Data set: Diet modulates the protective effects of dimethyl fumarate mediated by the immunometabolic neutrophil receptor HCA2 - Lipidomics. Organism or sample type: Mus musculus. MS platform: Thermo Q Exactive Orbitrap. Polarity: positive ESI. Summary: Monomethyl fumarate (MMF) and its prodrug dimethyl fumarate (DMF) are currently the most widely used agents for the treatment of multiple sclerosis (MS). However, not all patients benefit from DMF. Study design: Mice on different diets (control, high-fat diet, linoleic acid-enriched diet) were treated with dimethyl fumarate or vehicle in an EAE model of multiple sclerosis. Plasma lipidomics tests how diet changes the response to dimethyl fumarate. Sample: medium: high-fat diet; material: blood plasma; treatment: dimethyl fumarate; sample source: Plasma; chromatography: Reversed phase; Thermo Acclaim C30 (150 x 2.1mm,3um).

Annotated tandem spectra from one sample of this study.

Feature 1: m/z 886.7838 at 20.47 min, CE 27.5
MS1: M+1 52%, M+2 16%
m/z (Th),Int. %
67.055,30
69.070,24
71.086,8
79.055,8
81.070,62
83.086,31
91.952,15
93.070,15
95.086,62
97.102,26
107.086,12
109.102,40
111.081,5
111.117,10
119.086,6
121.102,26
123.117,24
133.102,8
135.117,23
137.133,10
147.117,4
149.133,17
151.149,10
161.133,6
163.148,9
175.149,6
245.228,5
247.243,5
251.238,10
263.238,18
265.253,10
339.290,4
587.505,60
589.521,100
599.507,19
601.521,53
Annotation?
[M+NH4]+ of TG 53:4, C56H100O6 (rule-based lipid annotation).
Peak assignments: m/z 67.055 C5H7+; m/z 69.070 C5H9+; m/z 71.086 C5H11+; m/z 79.055 C6H7+; m/z 81.070 C6H9+; m/z 83.086 C6H11+; m/z 93.070 C7H9+; m/z 95.086 C7H11+; m/z 97.102 C7H13+; m/z 107.086 C8H11+; m/z 109.102 C8H13+; m/z 111.081 C7H11O+; m/z 111.117 C8H15+; m/z 119.086 C9H11+; m/z 121.102 C9H13+; m/z 123.117 C9H15+; m/z 133.102 C10H13+; m/z 135.117 C10H15+; m/z 137.133 C10H17+; m/z 147.117 C11H15+; m/z 149.133 C11H17+; m/z 151.149 C11H19+; m/z 161.133 C12H17+; m/z 163.148 C12H19+; m/z 175.149 C13H19+; m/z 245.228 C18H29+; m/z 247.243 C18H31+; m/z 251.238 C17H31O+; m/z 263.238 C18H31O+; m/z 265.253 C18H33O+; m/z 339.290 C21H39O3+; m/z 587.505 C38H67O4+; m/z 589.521 C38H69O4+; m/z 599.507 C39H67O4+; m/z 601.521 C39H69O4+

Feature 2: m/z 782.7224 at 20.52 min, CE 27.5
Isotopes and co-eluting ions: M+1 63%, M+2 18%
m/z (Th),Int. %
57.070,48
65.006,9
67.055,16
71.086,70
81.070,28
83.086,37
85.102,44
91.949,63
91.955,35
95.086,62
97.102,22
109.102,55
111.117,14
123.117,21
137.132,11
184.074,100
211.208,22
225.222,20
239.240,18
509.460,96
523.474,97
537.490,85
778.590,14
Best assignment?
Lipid: TG 45:0 (C48H92O6, [M+NH4]+).
Peak assignments: m/z 57.070 C4H9+; m/z 67.055 C5H7+; m/z 71.086 C5H11+; m/z 81.070 C6H9+; m/z 83.086 C6H11+; m/z 85.102 C6H13+; m/z 95.086 C7H11+; m/z 97.102 C7H13+; m/z 109.102 C8H13+; m/z 111.117 C8H15+; m/z 123.117 C9H15+; m/z 137.132 C10H17+; m/z 211.208 C14H27O+; m/z 225.222 C15H29O+; m/z 239.240 C16H31O+; m/z 509.460 C32H61O4+; m/z 523.474 C33H63O4+; m/z 537.490 C34H65O4+

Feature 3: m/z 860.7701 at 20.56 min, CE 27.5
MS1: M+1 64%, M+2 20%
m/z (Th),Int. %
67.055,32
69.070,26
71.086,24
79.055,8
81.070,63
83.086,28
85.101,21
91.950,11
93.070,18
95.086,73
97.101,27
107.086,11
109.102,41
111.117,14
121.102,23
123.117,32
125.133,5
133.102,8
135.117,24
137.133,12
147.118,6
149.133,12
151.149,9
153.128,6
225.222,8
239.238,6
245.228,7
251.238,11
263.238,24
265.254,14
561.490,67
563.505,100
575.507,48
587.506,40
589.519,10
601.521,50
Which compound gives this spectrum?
Level 3: TG 51:3 | C54H98O6 | [M+NH4]+.
Peak assignments: m/z 67.055 C5H7+; m/z 69.070 C5H9+; m/z 71.086 C5H11+; m/z 79.055 C6H7+; m/z 81.070 C6H9+; m/z 83.086 C6H11+; m/z 85.101 C6H13+; m/z 93.070 C7H9+; m/z 95.086 C7H11+; m/z 97.101 C7H13+; m/z 107.086 C8H11+; m/z 109.102 C8H13+; m/z 111.117 C8H15+; m/z 121.102 C9H13+; m/z 123.117 C9H15+; m/z 125.133 C9H17+; m/z 133.102 C10H13+; m/z 135.117 C10H15+; m/z 137.133 C10H17+; m/z 147.118 C11H15+; m/z 149.133 C11H17+; m/z 151.149 C11H19+; m/z 153.128 C10H17O+; m/z 225.222 C15H29O+; m/z 239.238 C16H31O+; m/z 245.228 C18H29+; m/z 251.238 C17H31O+; m/z 263.238 C18H31O+; m/z 265.254 C18H33O+; m/z 561.490 C36H65O4+; m/z 563.505 C36H67O4+; m/z 575.507 C37H67O4+; m/z 587.506 C38H67O4+; m/z 589.519 C38H69O4+; m/z 601.521 C39H69O4+

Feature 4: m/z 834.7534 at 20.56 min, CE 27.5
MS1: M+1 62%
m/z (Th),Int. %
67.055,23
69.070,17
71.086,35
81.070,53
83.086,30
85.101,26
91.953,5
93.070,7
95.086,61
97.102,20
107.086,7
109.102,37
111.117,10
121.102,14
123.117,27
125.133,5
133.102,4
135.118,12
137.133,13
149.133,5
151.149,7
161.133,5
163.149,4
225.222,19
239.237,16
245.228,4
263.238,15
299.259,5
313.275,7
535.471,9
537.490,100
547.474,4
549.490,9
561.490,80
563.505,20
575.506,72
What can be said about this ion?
Level 3: TG 49:2 | C52H96O6 | [M+NH4]+.
Peak assignments: m/z 67.055 C5H7+; m/z 69.070 C5H9+; m/z 71.086 C5H11+; m/z 81.070 C6H9+; m/z 83.086 C6H11+; m/z 85.101 C6H13+; m/z 93.070 C7H9+; m/z 95.086 C7H11+; m/z 97.102 C7H13+; m/z 107.086 C8H11+; m/z 109.102 C8H13+; m/z 111.117 C8H15+; m/z 121.102 C9H13+; m/z 123.117 C9H15+; m/z 125.133 C9H17+; m/z 133.102 C10H13+; m/z 135.118 C10H15+; m/z 137.133 C10H17+; m/z 149.133 C11H17+; m/z 151.149 C11H19+; m/z 161.133 C12H17+; m/z 163.149 C12H19+; m/z 225.222 C15H29O+; m/z 239.237 C16H31O+; m/z 245.228 C18H29+; m/z 263.238 C18H31O+; m/z 299.259 C18H35O3+; m/z 313.275 C19H37O3+; m/z 535.471 C34H63O4+; m/z 537.490 C34H65O4+; m/z 547.474 C35H63O4+; m/z 549.490 C35H65O4+; m/z 561.490 C36H65O4+; m/z 563.505 C36H67O4+; m/z 575.506 C37H67O4+

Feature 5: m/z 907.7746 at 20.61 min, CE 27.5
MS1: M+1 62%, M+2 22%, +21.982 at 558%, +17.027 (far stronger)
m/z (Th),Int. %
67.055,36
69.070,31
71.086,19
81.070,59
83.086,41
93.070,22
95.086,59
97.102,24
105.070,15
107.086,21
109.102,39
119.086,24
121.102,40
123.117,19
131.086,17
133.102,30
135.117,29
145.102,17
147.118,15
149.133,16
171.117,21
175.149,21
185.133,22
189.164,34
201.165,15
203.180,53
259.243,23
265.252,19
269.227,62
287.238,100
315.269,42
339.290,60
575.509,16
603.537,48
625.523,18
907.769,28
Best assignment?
Likely formula C59H102O6 ([M+H]+, ion C59H103O6+). Class: Glycerolipids.
Peak assignments: m/z 67.055 C5H7+; m/z 69.070 C5H9+; m/z 71.086 C5H11+; m/z 81.070 C6H9+; m/z 83.086 C6H11+; m/z 93.070 C7H9+; m/z 95.086 C7H11+; m/z 97.102 C7H13+; m/z 105.070 C8H9+; m/z 107.086 C8H11+; m/z 109.102 C8H13+; m/z 119.086 C9H11+; m/z 121.102 C9H13+; m/z 123.117 C9H15+; m/z 131.086 C10H11+; m/z 133.102 C10H13+; m/z 135.117 C10H15+; m/z 145.102 C11H13+; m/z 147.118 C11H15+; m/z 149.133 C11H17+; m/z 171.117 C13H15+; m/z 175.149 C13H19+; m/z 185.133 C14H17+; m/z 189.164 C14H21+; m/z 201.165 C15H21+; m/z 203.180 C15H23+; m/z 259.243 C19H31+; m/z 265.252 C18H33O+; m/z 269.227 C20H29+; m/z 287.238 C20H31O+; m/z 315.269 C22H35O+; m/z 339.290 C21H39O3+; m/z 575.509 C37H67O4+; m/z 603.537 C39H71O4+; m/z 625.523 C41H69O4+; m/z 907.769 C59H103O6+ precursor

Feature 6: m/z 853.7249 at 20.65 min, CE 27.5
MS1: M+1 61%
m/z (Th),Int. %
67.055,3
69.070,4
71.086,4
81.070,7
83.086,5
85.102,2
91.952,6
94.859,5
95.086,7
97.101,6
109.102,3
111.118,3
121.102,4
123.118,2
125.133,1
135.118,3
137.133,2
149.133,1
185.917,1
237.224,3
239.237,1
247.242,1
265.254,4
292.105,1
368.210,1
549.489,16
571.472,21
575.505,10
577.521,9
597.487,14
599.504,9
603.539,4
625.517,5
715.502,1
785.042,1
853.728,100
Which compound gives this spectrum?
Likely formula C53H98O6 ([M+Na]+, ion C53H98NaO6+). Class: Glycerolipids.
Peak assignments: m/z 67.055 C5H7+; m/z 69.070 C5H9+; m/z 71.086 C5H11+; m/z 81.070 C6H9+; m/z 83.086 C6H11+; m/z 85.102 C6H13+; m/z 95.086 C7H11+; m/z 97.101 C7H13+; m/z 109.102 C8H13+; m/z 111.118 C8H15+; m/z 121.102 C9H13+; m/z 123.118 C9H15+; m/z 125.133 C9H17+; m/z 135.118 C10H15+; m/z 137.133 C10H17+; m/z 149.133 C11H17+; m/z 237.224 C16H29O+; m/z 239.237 C16H31O+; m/z 265.254 C18H33O+; m/z 597.487 C37H66NaO4+; m/z 625.517 C39H70NaO4+; m/z 853.728 C53H98NaO6+ precursor

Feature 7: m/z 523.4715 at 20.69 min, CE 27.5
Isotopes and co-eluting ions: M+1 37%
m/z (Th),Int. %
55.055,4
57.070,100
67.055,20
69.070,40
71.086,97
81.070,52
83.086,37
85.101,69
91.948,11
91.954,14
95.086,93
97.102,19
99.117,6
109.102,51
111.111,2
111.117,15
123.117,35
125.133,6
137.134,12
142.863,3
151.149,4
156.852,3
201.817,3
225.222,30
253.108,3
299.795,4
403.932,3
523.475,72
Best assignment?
Likely formula C33H64O5 ([M+H-H2O]+, ion C33H63O4+). Class: Glycerolipids.
Peak assignments: m/z 55.055 C4H7+; m/z 57.070 C4H9+; m/z 67.055 C5H7+; m/z 69.070 C5H9+; m/z 71.086 C5H11+; m/z 81.070 C6H9+; m/z 83.086 C6H11+; m/z 85.101 C6H13+; m/z 95.086 C7H11+; m/z 97.102 C7H13+; m/z 99.117 C7H15+; m/z 109.102 C8H13+; m/z 111.117 C8H15+; m/z 123.117 C9H15+; m/z 125.133 C9H17+; m/z 137.134 C10H17+; m/z 151.149 C11H19+; m/z 225.222 C15H29O+; m/z 523.475 C33H63O4+ precursor

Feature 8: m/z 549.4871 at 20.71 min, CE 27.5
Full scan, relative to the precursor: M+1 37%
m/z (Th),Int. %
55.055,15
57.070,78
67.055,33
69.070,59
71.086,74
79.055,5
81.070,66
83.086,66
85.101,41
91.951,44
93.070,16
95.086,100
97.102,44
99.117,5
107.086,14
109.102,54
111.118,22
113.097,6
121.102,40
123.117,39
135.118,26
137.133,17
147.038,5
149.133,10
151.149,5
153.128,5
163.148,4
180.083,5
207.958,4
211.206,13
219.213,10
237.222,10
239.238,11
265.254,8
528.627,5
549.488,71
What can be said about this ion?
Ion formula C35H65O4+; adduct and structure open. Class: Glycerolipids.
Peak assignments: m/z 55.055 C4H7+; m/z 57.070 C4H9+; m/z 67.055 C5H7+; m/z 69.070 C5H9+; m/z 71.086 C5H11+; m/z 79.055 C6H7+; m/z 81.070 C6H9+; m/z 83.086 C6H11+; m/z 85.101 C6H13+; m/z 93.070 C7H9+; m/z 95.086 C7H11+; m/z 97.102 C7H13+; m/z 99.117 C7H15+; m/z 107.086 C8H11+; m/z 109.102 C8H13+; m/z 111.118 C8H15+; m/z 113.097 C7H13O+; m/z 121.102 C9H13+; m/z 123.117 C9H15+; m/z 135.118 C10H15+; m/z 137.133 C10H17+; m/z 149.133 C11H17+; m/z 151.149 C11H19+; m/z 153.128 C10H17O+; m/z 163.148 C12H19+; m/z 211.206 C14H27O+; m/z 219.213 C16H27+; m/z 237.222 C16H29O+; m/z 239.238 C16H31O+; m/z 265.254 C18H33O+; m/z 549.488 C35H65O4+ precursor

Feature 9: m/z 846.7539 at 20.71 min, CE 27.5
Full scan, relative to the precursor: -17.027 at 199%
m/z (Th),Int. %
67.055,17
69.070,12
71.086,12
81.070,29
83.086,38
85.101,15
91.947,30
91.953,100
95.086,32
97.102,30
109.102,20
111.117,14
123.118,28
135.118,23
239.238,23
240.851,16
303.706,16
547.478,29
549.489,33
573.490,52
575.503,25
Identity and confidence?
[M+NH4]+ of TG 50:3, C53H96O6 (rule-based lipid annotation).
Peak assignments: m/z 67.055 C5H7+; m/z 69.070 C5H9+; m/z 71.086 C5H11+; m/z 81.070 C6H9+; m/z 83.086 C6H11+; m/z 85.101 C6H13+; m/z 95.086 C7H11+; m/z 97.102 C7H13+; m/z 109.102 C8H13+; m/z 111.117 C8H15+; m/z 123.118 C9H15+; m/z 135.118 C10H15+; m/z 239.238 C16H31O+; m/z 547.478 C35H63O4+; m/z 549.489 C35H65O4+; m/z 573.490 C37H65O4+; m/z 575.503 C37H67O4+

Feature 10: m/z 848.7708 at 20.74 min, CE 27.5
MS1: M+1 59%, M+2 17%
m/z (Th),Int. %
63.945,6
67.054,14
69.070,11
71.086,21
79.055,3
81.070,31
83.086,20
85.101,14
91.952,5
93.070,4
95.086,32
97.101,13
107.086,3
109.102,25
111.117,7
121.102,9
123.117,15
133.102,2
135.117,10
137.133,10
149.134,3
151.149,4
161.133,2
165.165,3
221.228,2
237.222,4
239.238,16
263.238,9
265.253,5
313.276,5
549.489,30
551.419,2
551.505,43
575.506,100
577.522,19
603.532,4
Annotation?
triacylglycerol; TG 50:2; C53H98O6; [M+NH4]+. Sum composition; the individual chains are not resolved.
Peak assignments: m/z 67.054 C5H7+; m/z 69.070 C5H9+; m/z 71.086 C5H11+; m/z 81.070 C6H9+; m/z 83.086 C6H11+; m/z 85.101 C6H13+; m/z 93.070 C7H9+; m/z 95.086 C7H11+; m/z 97.101 C7H13+; m/z 109.102 C8H13+; m/z 111.117 C8H15+; m/z 121.102 C9H13+; m/z 123.117 C9H15+; m/z 135.117 C10H15+; m/z 137.133 C10H17+; m/z 151.149 C11H19+; m/z 239.238 C16H31O+; m/z 263.238 C18H31O+; m/z 265.253 C18H33O+; m/z 313.276 C19H37O3+; m/z 549.489 C35H65O4+; m/z 551.505 C35H67O4+; m/z 575.506 C37H67O4+; m/z 577.522 C37H69O4+

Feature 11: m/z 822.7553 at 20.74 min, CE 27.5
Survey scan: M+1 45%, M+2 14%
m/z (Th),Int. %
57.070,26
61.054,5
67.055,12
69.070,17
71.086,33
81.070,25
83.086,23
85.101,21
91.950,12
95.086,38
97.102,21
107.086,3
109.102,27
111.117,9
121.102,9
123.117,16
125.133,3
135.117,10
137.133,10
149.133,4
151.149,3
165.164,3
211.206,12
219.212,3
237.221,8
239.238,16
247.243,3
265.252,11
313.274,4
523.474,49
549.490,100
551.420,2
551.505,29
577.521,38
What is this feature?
triacylglycerol; TG 48:1; C51H96O6; [M+NH4]+.
Peak assignments: m/z 57.070 C4H9+; m/z 67.055 C5H7+; m/z 69.070 C5H9+; m/z 71.086 C5H11+; m/z 81.070 C6H9+; m/z 83.086 C6H11+; m/z 85.101 C6H13+; m/z 95.086 C7H11+; m/z 97.102 C7H13+; m/z 109.102 C8H13+; m/z 111.117 C8H15+; m/z 121.102 C9H13+; m/z 123.117 C9H15+; m/z 135.117 C10H15+; m/z 137.133 C10H17+; m/z 149.133 C11H17+; m/z 211.206 C14H27O+; m/z 237.221 C16H29O+; m/z 239.238 C16H31O+; m/z 265.252 C18H33O+; m/z 313.274 C19H37O3+; m/z 523.474 C33H63O4+; m/z 549.490 C35H65O4+; m/z 551.505 C35H67O4+; m/z 577.521 C37H69O4+

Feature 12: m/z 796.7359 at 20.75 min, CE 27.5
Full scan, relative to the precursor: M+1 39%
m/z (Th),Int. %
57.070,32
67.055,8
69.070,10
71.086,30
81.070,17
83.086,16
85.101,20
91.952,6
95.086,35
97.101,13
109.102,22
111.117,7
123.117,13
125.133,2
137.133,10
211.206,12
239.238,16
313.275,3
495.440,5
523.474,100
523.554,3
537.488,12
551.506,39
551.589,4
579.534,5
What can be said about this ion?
Level 3: TG 46:0 | C49H94O6 | [M+NH4]+.
Peak assignments: m/z 57.070 C4H9+; m/z 67.055 C5H7+; m/z 69.070 C5H9+; m/z 71.086 C5H11+; m/z 81.070 C6H9+; m/z 83.086 C6H11+; m/z 85.101 C6H13+; m/z 95.086 C7H11+; m/z 97.101 C7H13+; m/z 109.102 C8H13+; m/z 111.117 C8H15+; m/z 123.117 C9H15+; m/z 137.133 C10H17+; m/z 211.206 C14H27O+; m/z 239.238 C16H31O+; m/z 495.440 C31H59O4+; m/z 523.474 C33H63O4+; m/z 537.488 C34H65O4+; m/z 551.506 C35H67O4+; m/z 579.534 C37H71O4+

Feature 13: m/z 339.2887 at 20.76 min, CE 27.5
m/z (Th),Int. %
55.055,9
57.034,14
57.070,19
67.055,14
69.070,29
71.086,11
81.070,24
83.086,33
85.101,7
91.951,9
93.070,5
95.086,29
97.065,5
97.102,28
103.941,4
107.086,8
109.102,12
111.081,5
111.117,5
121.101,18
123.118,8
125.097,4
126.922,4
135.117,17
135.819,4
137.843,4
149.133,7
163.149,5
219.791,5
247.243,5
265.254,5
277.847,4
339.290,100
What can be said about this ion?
Ion formula C21H39O3+; adduct and structure open. Class: Glycerolipids.
Peak assignments: m/z 55.055 C4H7+; m/z 57.034 C3H5O+; m/z 57.070 C4H9+; m/z 67.055 C5H7+; m/z 69.070 C5H9+; m/z 71.086 C5H11+; m/z 81.070 C6H9+; m/z 83.086 C6H11+; m/z 85.101 C6H13+; m/z 93.070 C7H9+; m/z 95.086 C7H11+; m/z 97.065 C6H9O+; m/z 97.102 C7H13+; m/z 107.086 C8H11+; m/z 109.102 C8H13+; m/z 111.081 C7H11O+; m/z 111.117 C8H15+; m/z 121.101 C9H13+; m/z 123.118 C9H15+; m/z 125.097 C8H13O+; m/z 135.117 C10H15+; m/z 149.133 C11H17+; m/z 163.149 C12H19+; m/z 247.243 C18H31+ (loss of C3H8O3); m/z 265.254 C18H33O+ (loss of C3H6O2); m/z 339.290 C21H39O3+ precursor

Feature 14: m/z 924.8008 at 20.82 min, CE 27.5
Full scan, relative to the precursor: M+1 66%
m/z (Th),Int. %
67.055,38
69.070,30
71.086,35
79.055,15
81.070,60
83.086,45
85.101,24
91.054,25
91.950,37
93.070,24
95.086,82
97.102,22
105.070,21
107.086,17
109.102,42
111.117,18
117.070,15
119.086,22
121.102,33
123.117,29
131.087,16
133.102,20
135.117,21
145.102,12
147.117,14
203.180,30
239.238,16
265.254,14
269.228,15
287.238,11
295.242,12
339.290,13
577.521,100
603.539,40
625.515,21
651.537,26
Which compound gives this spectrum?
[M+NH4]+ of TG 56:6, C59H102O6 (rule-based lipid annotation).
Peak assignments: m/z 67.055 C5H7+; m/z 69.070 C5H9+; m/z 71.086 C5H11+; m/z 79.055 C6H7+; m/z 81.070 C6H9+; m/z 83.086 C6H11+; m/z 85.101 C6H13+; m/z 91.054 C7H7+; m/z 93.070 C7H9+; m/z 95.086 C7H11+; m/z 97.102 C7H13+; m/z 105.070 C8H9+; m/z 107.086 C8H11+; m/z 109.102 C8H13+; m/z 111.117 C8H15+; m/z 117.070 C9H9+; m/z 119.086 C9H11+; m/z 121.102 C9H13+; m/z 123.117 C9H15+; m/z 131.087 C10H11+; m/z 133.102 C10H13+; m/z 135.117 C10H15+; m/z 145.102 C11H13+; m/z 147.117 C11H15+; m/z 203.180 C15H23+; m/z 239.238 C16H31O+; m/z 265.254 C18H33O+; m/z 269.228 C20H29+; m/z 287.238 C20H31O+; m/z 295.242 C22H31+; m/z 339.290 C21H39O3+; m/z 577.521 C37H69O4+; m/z 603.539 C39H71O4+; m/z 651.537 C43H71O4+

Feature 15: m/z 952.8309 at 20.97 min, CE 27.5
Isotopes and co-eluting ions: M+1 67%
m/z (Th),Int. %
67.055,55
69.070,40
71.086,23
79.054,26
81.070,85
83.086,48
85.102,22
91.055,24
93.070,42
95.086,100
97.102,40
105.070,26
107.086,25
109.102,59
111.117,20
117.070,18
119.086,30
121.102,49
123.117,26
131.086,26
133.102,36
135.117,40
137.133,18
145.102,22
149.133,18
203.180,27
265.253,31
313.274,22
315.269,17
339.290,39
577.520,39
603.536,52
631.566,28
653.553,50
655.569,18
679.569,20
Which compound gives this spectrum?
triacylglycerol; TG 58:6; C61H106O6; [M+NH4]+.
Peak assignments: m/z 67.055 C5H7+; m/z 69.070 C5H9+; m/z 71.086 C5H11+; m/z 79.054 C6H7+; m/z 81.070 C6H9+; m/z 83.086 C6H11+; m/z 85.102 C6H13+; m/z 91.055 C7H7+; m/z 93.070 C7H9+; m/z 95.086 C7H11+; m/z 97.102 C7H13+; m/z 105.070 C8H9+; m/z 107.086 C8H11+; m/z 109.102 C8H13+; m/z 111.117 C8H15+; m/z 117.070 C9H9+; m/z 119.086 C9H11+; m/z 121.102 C9H13+; m/z 123.117 C9H15+; m/z 131.086 C10H11+; m/z 133.102 C10H13+; m/z 135.117 C10H15+; m/z 137.133 C10H17+; m/z 145.102 C11H13+; m/z 149.133 C11H17+; m/z 203.180 C15H23+; m/z 265.253 C18H33O+; m/z 313.274 C19H37O3+; m/z 315.269 C22H35O+; m/z 339.290 C21H39O3+; m/z 577.520 C37H69O4+; m/z 603.536 C39H71O4+; m/z 631.566 C41H75O4+; m/z 653.553 C43H73O4+; m/z 655.569 C43H75O4+; m/z 679.569 C45H75O4+

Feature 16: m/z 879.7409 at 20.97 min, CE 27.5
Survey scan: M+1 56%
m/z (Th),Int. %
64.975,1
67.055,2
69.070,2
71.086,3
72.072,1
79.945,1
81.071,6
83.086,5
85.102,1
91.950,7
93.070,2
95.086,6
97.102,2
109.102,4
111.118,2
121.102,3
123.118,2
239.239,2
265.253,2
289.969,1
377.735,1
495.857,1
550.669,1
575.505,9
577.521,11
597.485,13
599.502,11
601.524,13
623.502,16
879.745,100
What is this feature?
Likely formula C55H100O6 ([M+Na]+, ion C55H100NaO6+). Class: Glycerolipids.
Peak assignments: m/z 67.055 C5H7+; m/z 69.070 C5H9+; m/z 71.086 C5H11+; m/z 81.071 C6H9+; m/z 83.086 C6H11+; m/z 85.102 C6H13+; m/z 93.070 C7H9+; m/z 95.086 C7H11+; m/z 97.102 C7H13+; m/z 109.102 C8H13+; m/z 111.118 C8H15+; m/z 121.102 C9H13+; m/z 123.118 C9H15+; m/z 239.239 C16H31O+; m/z 597.485 C37H66NaO4+; m/z 601.524 C39H69O4+; m/z 623.502 C39H68NaO4+; m/z 879.745 C55H100NaO6+ precursor

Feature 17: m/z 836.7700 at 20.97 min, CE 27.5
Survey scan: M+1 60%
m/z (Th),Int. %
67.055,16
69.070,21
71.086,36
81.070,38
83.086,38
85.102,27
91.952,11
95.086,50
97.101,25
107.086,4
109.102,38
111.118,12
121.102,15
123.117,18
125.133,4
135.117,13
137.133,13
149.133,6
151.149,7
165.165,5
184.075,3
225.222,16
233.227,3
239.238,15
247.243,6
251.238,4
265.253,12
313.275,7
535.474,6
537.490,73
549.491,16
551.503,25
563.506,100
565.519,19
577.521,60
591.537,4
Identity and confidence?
Level 3: TG 49:1 | C52H98O6 | [M+NH4]+. Sum composition; the individual chains are not resolved.
Peak assignments: m/z 67.055 C5H7+; m/z 69.070 C5H9+; m/z 71.086 C5H11+; m/z 81.070 C6H9+; m/z 83.086 C6H11+; m/z 85.102 C6H13+; m/z 95.086 C7H11+; m/z 97.101 C7H13+; m/z 109.102 C8H13+; m/z 111.118 C8H15+; m/z 121.102 C9H13+; m/z 123.117 C9H15+; m/z 125.133 C9H17+; m/z 135.117 C10H15+; m/z 137.133 C10H17+; m/z 149.133 C11H17+; m/z 151.149 C11H19+; m/z 165.165 C12H21+; m/z 225.222 C15H29O+; m/z 239.238 C16H31O+; m/z 247.243 C18H31+; m/z 251.238 C17H31O+; m/z 265.253 C18H33O+; m/z 313.275 C19H37O3+; m/z 535.474 C34H63O4+; m/z 537.490 C34H65O4+; m/z 549.491 C35H65O4+; m/z 551.503 C35H67O4+; m/z 563.506 C36H67O4+; m/z 565.519 C36H69O4+; m/z 577.521 C37H69O4+

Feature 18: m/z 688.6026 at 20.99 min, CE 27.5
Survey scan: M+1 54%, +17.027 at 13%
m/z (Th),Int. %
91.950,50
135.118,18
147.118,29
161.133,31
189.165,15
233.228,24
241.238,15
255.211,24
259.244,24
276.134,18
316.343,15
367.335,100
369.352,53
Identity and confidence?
Level 3: CE 20:5 | C47H74O2 | [M+NH4]+.
Peak assignments: m/z 135.118 C10H15+; m/z 147.118 C11H15+; m/z 161.133 C12H17+; m/z 189.165 C14H21+; m/z 233.228 C17H29+; m/z 255.211 C19H27+; m/z 259.244 C19H31+; m/z 367.335 C27H43+; m/z 369.352 C27H45+
